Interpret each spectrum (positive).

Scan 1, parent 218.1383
60.0815, 14% <C3H10N+ (C7H10O4 lost)>; 80.9483, 18%; 82.9453, 28%; 85.0288, 100% <C4H5O2+ (C6H15NO2 lost)>; 90.9772, 9%; 121.0647, 8% <C8H9O+ (C2H11NO3 lost)>; 128.9507, 10%; 140.1222, 8%; 144.1371, 6%; 176.8242, 6%; 176.9722, 12%; 183.2335, 6%; 194.8935, 6%; 218.1384, 31% <precursor>
Call: The ion is C10H20NO4+. Elutes at 0.4 min.

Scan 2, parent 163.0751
57.0706, 13%; 62.9825, 8%; 73.9110, 4%; 89.0603, 14%; 100.0248, 25%; 105.0337, 100% <C7H5O+ (C3H6O lost)>; 106.0372, 9%; 107.0865, 5% <C8H11+ (C2O2 lost)>; 124.0871, 7%; 139.9823, 10%; 140.0298, 6%; 163.0750, 32% <precursor>
Call: The ion is C10H11O2+. Elutes at 3.8 min.

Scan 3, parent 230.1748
81.0704, 8% <C6H9+ (C6H15NO3 lost)>; 83.0860, 7% <C6H11+ (C6H13NO3 lost)>; 93.0703, 6% <C7H9+ (C5H15NO3 lost)>; 107.0857, 6% <C8H11+ (C4H13NO3 lost)>; 149.1324, 26% <C11H17+ (CH7NO3 lost)>; 159.1166, 7% <C12H15+ (H9NO3 lost)>; 166.1589, 28% <C11H20N+ (CH2O2 + H2O lost)>; 167.1430, 14% <C11H19O+ (CH5NO2 lost)>; 177.1272, 6% <C12H17O+ (2 H2O + NH3 lost)>; 184.1696, 8% <C11H22NO+ (CH2O2 lost)>; 194.1538, 11% <C12H20NO+ (2 H2O lost)>; 195.1378, 10% <C12H19O2+ (H2O + NH3 lost)>; 212.1642, 100% <C12H22NO2+ (H2O lost)>; 213.1678, 18%
Call: Likely formula C12H23NO3 ([M+H]+, ion C12H24NO3+). Likely class: Fatty Acyls. Elutes at 3.5 min.
Possible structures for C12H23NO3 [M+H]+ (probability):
  12-amino-12-oxododecanoic acid, NC(=O)CCCCCCCCCCC(=O)O (in silico) (21%)
  other (79%)

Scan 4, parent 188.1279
62.9824, 17%; 71.0497, 28% <C4H7O+ (C5H11NO2 lost)>; 72.0813, 12% <C4H10N+ (C5H8O3 lost)>; 79.0548, 13% <C6H7+ (C3H11NO3 lost)>; 97.1013, 26% <C7H13+ (C2H5NO3 lost)>; 107.0856, 40% <C8H11+ (CH7NO3 lost)>; 124.1121, 13% <C8H14N+ (CH2O2 + H2O lost)>; 125.0960, 42% <C8H13O+ (CH5NO2 lost)>; 135.0803, 22% <C9H11O+ (2 H2O + NH3 lost)>; 142.0861, 14% <C7H12NO2+ (C2H6O lost)>; 142.1225, 18% <C8H16NO+ (CH2O2 lost)>; 152.1068, 19% <C9H14NO+ (2 H2O lost)>; 153.0907, 22% <C9H13O2+ (H2O + NH3 lost)>; 170.1173, 100% <C9H16NO2+ (H2O lost)>
Call: Likely formula C9H17NO3 ([M+H]+, ion C9H18NO3+). Elutes at 2.5 min.
Possible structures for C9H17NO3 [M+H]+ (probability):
  9-amino-9-oxononanoic acid, NC(=O)CCCCCCCC(=O)O (52%)
  8-amino-7-oxononanoic acid, CC(N)C(=O)CCCCCC(=O)O (7%)
  8-amino-2-methyl-8-oxooctanoic acid, CC(CCCCCC(N)=O)C(=O)O (5%)
  other (36%)

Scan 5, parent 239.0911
100.1123, 3%; 165.0541, 3%; 179.0700, 93% <C10H11O3+ (C2H4O2 lost)>; 180.0736, 9%; 193.0857, 100% <C11H13O3+ (CH2O2 lost)>; 194.0889, 13%; 221.0806, 11% <C12H13O4+ (H2O lost)>; 239.0910, 37% <precursor>
Call: Likely formula C12H14O5 ([M+H]+, ion C12H15O5+). Elutes at 2.8 min.
Possible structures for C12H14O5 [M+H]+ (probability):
  3-carboxy-4-methyl-5-propylene-2-furanpropanoic acid, CC=Cc1oc(CCC(=O)O)c(C(=O)O)c1C (20%)
  3,4-dimethyl-5-carboxyethyl-2-furanacrylic acid, Cc1c(C=CC(=O)O)oc(CCC(=O)O)c1C (14%)
  CC1=CC(=O)C(CC(=O)O)(CC(=O)O)C(C)=C1 (4%)
  CC1=CC=C(C)C(CC(=O)O)(CC(=O)O)C1=O (3%)
  other (59%)

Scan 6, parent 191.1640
57.0706, 19% <C4H9+ (C6H14O3 lost)>; 59.0499, 100% <C3H7O+ (C7H16O2 lost)>; 60.0532, 4%; 62.9825, 4%; 100.0247, 8%; 105.0036, 3%; 105.9632, 4%; 110.0088, 9%; 128.0193, 77%; 129.0202, 6%; 133.0647, 4%; 146.0297, 7%; 151.0354, 4%
Call: Likely formula C10H22O3 ([M+H]+, ion C10H23O3+). Elutes at 3.6 min.
Possible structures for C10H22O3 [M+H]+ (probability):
  1-(1-butoxypropan-2-yloxy)propan-2-ol, CCCCOCC(C)OCC(C)O (27%)
  2-(2-butoxypropoxy)propan-1-ol, CCCCOC(C)COC(C)CO (5%)
  3-(3-butoxypropoxy)propan-1-ol, CCCCOCCCOCCCO (in silico) (3%)
  1-(2-butoxypropoxy)propan-2-ol, CCCCOC(C)COCC(C)O (3%)
  other (62%)

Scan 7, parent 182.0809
72.9377, 6%; 91.0546, 6% <C7H7+ benzyl/tropylium>; 113.9637, 69%; 119.0491, 20% <C8H7O+ (CH5NO2 lost)>; 123.0440, 34% <C7H7O2+ (C2H5NO lost)>; 131.9741, 19%; 136.0755, 100% <C8H10NO+ tyrosine immonium>; 137.0788, 10%; 141.9584, 16%; 147.0438, 20% <C9H7O2+ (H2O + NH3 lost)>; 159.9689, 12%; 165.0543, 43% <C9H9O3+ (NH3 lost)>; 166.0576, 5%; 182.0809, 4% <precursor>
Call: [M+H]+ of C9H11NO3: Tyrosine, NC(Cc1ccc(O)cc1)C(=O)O. Elutes at 0.4 min.
Possible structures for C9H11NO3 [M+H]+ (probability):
  Tyrosine, NC(Cc1ccc(O)cc1)C(=O)O (95%)
  other (5%)

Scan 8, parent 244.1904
81.0703, 10% <C6H9+ (C7H17NO3 lost)>; 83.0860, 10% <C6H11+ (C7H15NO3 lost)>; 95.0859, 8% <C7H11+ (C6H15NO3 lost)>; 97.1015, 6% <C7H13+ (C6H13NO3 lost)>; 107.0857, 7% <C8H11+ (C5H15NO3 lost)>; 121.1012, 6% <C9H13+ (C4H13NO3 lost)>; 163.1478, 17% <C12H19+ (CH7NO3 lost)>; 173.1322, 5% <C13H17+ (H9NO3 lost)>; 180.1744, 35% <C12H22N+ (CH2O2 + H2O lost)>; 181.1584, 6% <C12H21O+ (CH5NO2 lost)>; 198.1850, 5% <C12H24NO+ (CH2O2 lost)>; 208.1693, 12% <C13H22NO+ (2 H2O lost)>; 226.1797, 100% <C13H24NO2+ (H2O lost)>; 227.1832, 18%
Call: Likely formula C13H25NO3 ([M+H]+, ion C13H26NO3+). Elutes at 3.8 min.
Possible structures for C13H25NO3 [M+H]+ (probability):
  13-amino-13-oxotridecanoic acid, NC(=O)CCCCCCCCCCCC(=O)O (in silico) (21%)
  other (79%)

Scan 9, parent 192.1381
100.0246, 3%; 100.0758, 5% <C5H10NO+ (C7H8 lost)>; 110.0088, 4%; 119.0492, 100% <C8H7O+ (C4H11N lost)>; 120.0526, 9%; 128.0192, 32%; 129.0199, 3%; 130.0168, 5%; 135.0439, 7%; 192.1379, 76% <precursor>
Call: The ion is C12H18NO+. Elutes at 3.9 min.

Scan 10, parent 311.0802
92.0498, 22% <C6H6N+>; 108.0446, 37% <C6H6NO+>; 154.0609, 3% <C6H8N3O2+ (C6H7NO2S lost)>; 155.0688, 5%; 156.0111, 70% <C6H6NO2S+ (C6H9N3O2 lost)>; 156.0766, 85% <C6H10N3O2+ (C6H5NO2S lost)>; 157.0148, 5%; 157.0800, 5%; 173.0582, 3%; 218.0227, 12% <C6H8N3O4S+ (C6H7N lost)>; 230.0795, 3%; 245.1029, 19% <C12H13N4O2+ (H2O2S lost)>; 246.1065, 3%; 311.0803, 100% <precursor>
Call: C12H14N4O4S, seen as [M+H]+. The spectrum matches Sulfadimethoxine, c1(OC)cc(NS(=O)(=O)c2ccc(N)cc2)nc(OC)n1 (MSI level 2). Ambiguous: Sulfadoxine (COc1ncnc(NS(=O)(=O)c2ccc(N)cc2)c1OC) fits too. Elutes at 3.4 min.

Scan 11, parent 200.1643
67.0549, 40% <C5H7+ (C6H15NO2 lost)>; 71.0497, 27% <C4H7O+ (C7H15NO lost)>; 81.0704, 100% <C6H9+ (C5H13NO2 lost)>; 85.0653, 53% <C5H9O+ (C6H13NO lost)>; 95.0859, 100% <C7H11+ (C4H11NO2 lost)>; 123.1167, 18% <C9H15+ (C2H7NO2 lost)>; 128.1434, 54%; 128.9508, 43%; 131.9742, 64%; 132.9696, 18%; 135.9451, 18%; 147.1167, 48% <C11H15+ (2 H2O + NH3 lost)>; 165.1272, 40% <C11H17O+ (H2O + NH3 lost)>; 183.1377, 20% <C11H19O2+ (NH3 lost)>
Call: The ion is C11H22NO2+. Elutes at 3.4 min.

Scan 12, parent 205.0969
118.0652, 8% <C8H8N+ (C3H5NO2 lost)>; 132.0807, 4% <C9H10N+ (C2H3NO2 lost)>; 144.0806, 12% <C10H10N+ (CH3NO2 lost)>; 146.0598, 76% <C9H8NO+ (C2H5NO lost)>; 147.0631, 9%; 159.0914, 7% <C10H11N2+ (CH2O2 lost)>; 170.0598, 3% <C11H8NO+ (H2O + NH3 lost)>; 188.0703, 100% <C11H10NO2+ (NH3 lost)>; 189.0737, 15%
Call: Tryptophan, C11H12N2O2, [M+H]+, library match (level 2). SMILES NC(Cc1c[nH]c2ccccc12)C(=O)O Alternative with the same formula: O=C(O)CNCc1c[nH]c2ccccc12. Elutes at 1.0 min.

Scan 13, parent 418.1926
72.0814, 100% <C4H10N+>; 84.0449, 11% <C4H6NO+>; 115.0503, 13% <C4H7N2O2+>; 118.0863, 84% <C5H12NO2+>; 129.1022, 41% <C6H13N2O+>; 169.0605, 56% <C7H9N2O3+>; 175.1075, 50% <C7H15N2O3+>; 198.0874, 31% <C8H12N3O3+>; 226.0819, 9% <C9H12N3O4+ (C7H16N2O4 lost)>; 232.1289, 16% <C9H18N3O4+ (C7H10N2O4 lost)>; 238.0815, 26% <C10H12N3O4+ (C6H16N2O4 lost)>; 255.1078, 20% <C9H19O8+ (C7H9N5 lost)>; 283.1034, 28% <C11H15N4O5+ (C5H13NO3 lost)>; 354.1766, 24% <C15H24N5O5+ (CH2O2 + H2O lost)>
Call: Likely formula C16H27N5O8 ([M+H]+, ion C16H28N5O8+). Elutes at 0.4 min.
Possible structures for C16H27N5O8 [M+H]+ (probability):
  CC(C)C(NC(=O)CNC(=O)CNC(=O)CNC(=O)C(N)CCC(=O)O)C(=O)O (in silico) (21%)
  other (79%)

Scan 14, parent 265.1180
83.0609, 5% <C4H7N2+ (C9H10O4 lost)>; 84.0448, 20% <C4H6NO+ (C9H11NO3 lost)>; 91.0546, 12% <C7H7+ benzyl/tropylium>; 101.0712, 3% <C4H9N2O+ (C9H8O3 lost)>; 128.9535, 5%; 129.0658, 12% <C5H9N2O2+ (C8H8O2 lost)>; 130.0498, 100% <C5H8NO3+ (*C(CCC(N)=O)C(=O)O)>; 131.0532, 5%; 136.0756, 14% <C8H10NO+ (*NC(=O)Cc1ccccc1)>; 147.0762, 11% <C5H11N2O3+ (*NC(CCC(N)=O)C(=O)O)>
Call: Level 2: Phenylacetylglutamine | C13H16N2O4 | [M+H]+ | NC(=O)CCC(NC(=O)Cc1ccccc1)C(=O)O. Elutes at 1.9 min.

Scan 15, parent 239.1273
59.0498, 84% <C3H7O+ (C10H12O3 lost)>; 69.0706, 4%; 80.9484, 6%; 90.9771, 11%; 95.0859, 4%; 96.0810, 4%; 100.1124, 27%; 105.0337, 100% <C7H5O+ (C6H14O3 lost)>; 106.0372, 7%; 126.1278, 9%; 139.0751, 5% <C8H11O2+ (C5H8O2 lost)>; 163.0751, 88% <C10H11O2+ (C3H8O2 lost)>; 164.0787, 11%; 167.1539, 8%
Call: Likely formula C13H18O4 ([M+H]+, ion C13H19O4+). Elutes at 3.8 min.
Possible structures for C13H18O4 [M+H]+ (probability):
  1-(1-hydroxypropan-2-yloxy)propan-2-yl benzoate, CC(CO)OCC(C)OC(=O)c1ccccc1 (5%)
  3-(3-hydroxypropoxy)propyl benzoate, O=C(OCCCOCCCO)c1ccccc1 (4%)
  1-(2-hydroxypropoxy)propan-2-yl benzoate, CC(O)COCC(C)OC(=O)c1ccccc1 (3%)
  other (88%)

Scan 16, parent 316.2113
62.0607, 5% <C2H8NO+>; 81.0704, 6% <C6H9+>; 102.0916, 100% <C5H12NO+>; 103.0949, 6%; 115.0391, 3%; 123.1168, 22% <C9H15+ (C7H15NO5 lost)>; 128.1068, 3%; 316.2113, 38% <precursor>
Call: Likely formula C16H29NO5 ([M+H]+, ion C16H30NO5+). Likely class: Fatty Acyls. Elutes at 2.1 min.
Possible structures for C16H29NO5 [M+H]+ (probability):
  COC(=O)CCC(=O)OCCN1C(C)(C)CC(O)CC1(C)C (11%)
  CC1(C)CC(OC(=O)CCCC(=O)O)CC(C)(C)N1CCO (in silico) (3%)
  COC(=O)CCC(=O)OC1CC(C)(C)N(CCO)C(C)(C)C1 (in silico) (3%)
  other (83%)

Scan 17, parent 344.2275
80.9484, 5%; 89.0601, 100% <C4H9O2+ (*CCOCCO)>; 90.0636, 4%; 90.9771, 4%; 133.0858, 58% <C6H13O3+ (*CCOCCOCCO)>; 134.0891, 3%; 177.1118, 12% <C8H17O4+ (*CCOCCOCCOCCO)>; 221.1380, 4%; 283.1758, 3%; 327.2007, 23%; 328.2036, 5%
Call: [M+NH4]+ of C14H30O8: heptaethylene glycol, OCCOCCOCCOCCOCCOCCOCCO. Elutes at 2.2 min.
Possible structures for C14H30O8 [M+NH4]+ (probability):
  heptaethylene glycol, OCCOCCOCCOCCOCCOCCOCCO (95%)
  other (5%)

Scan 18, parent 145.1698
58.0658, 4% <C3H8N+ (C5H13N lost)>; 62.9298, 5%; 71.0498, 4%; 72.0813, 8% <C4H10N+ (C4H11N lost)>; 84.9602, 13%; 100.0761, 5%; 100.1124, 100% <C6H14N+ (C2H7N lost)>; 101.1156, 9%; 103.9559, 6%; 121.9662, 23%; 122.0194, 10%; 123.9643, 8%; 127.1116, 4%; 128.0192, 5%
Call: Likely formula C8H20N2 ([M+H]+, ion C8H21N2+). Elutes at 2.5 min.
Possible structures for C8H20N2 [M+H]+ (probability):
  N,N'-diethylbutane-1,4-diamine, CCNCCCCNCC (28%)
  other (72%)

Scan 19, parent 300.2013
53.0325, 5%; 59.9127, 6%; 62.9433, 6%; 65.0975, 6%; 89.0601, 100% <C4H9O2+ (*CCOCCO)>; 125.0146, 7%; 133.0858, 48% <C6H13O3+ (*CCOCCOCCO)>; 164.9203, 28%; 177.1116, 13%; 188.9378, 7%; 219.7844, 8%; 283.1745, 31% <C12H27O7+ (NH3 lost)>
Call: [M+NH4]+ of C12H26O7: Hexaethylene glycol, OCCOCCOCCOCCOCCOCCO. Elutes at 1.8 min.
Possible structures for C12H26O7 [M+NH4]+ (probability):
  Hexaethylene glycol, OCCOCCOCCOCCOCCOCCO (96%)
  other (4%)

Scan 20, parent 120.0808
61.0403, 3%; 78.9976, 1%; 91.0546, 2% <C7H7+ (CH3N lost)>; 93.0703, 7% <C7H9+ (HCN lost)>; 95.0495, 1%; 97.0079, 2%; 103.0545, 20% <C8H7+ (NH3 lost)>; 104.0579, 2%; 120.0808, 100% <precursor>
Call: The ion is C8H10N+. Elutes at 0.5 min.

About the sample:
Species: Homo sapiens
Acquired on: Q Exactive
Sample metadata: material: blood plasma
Title: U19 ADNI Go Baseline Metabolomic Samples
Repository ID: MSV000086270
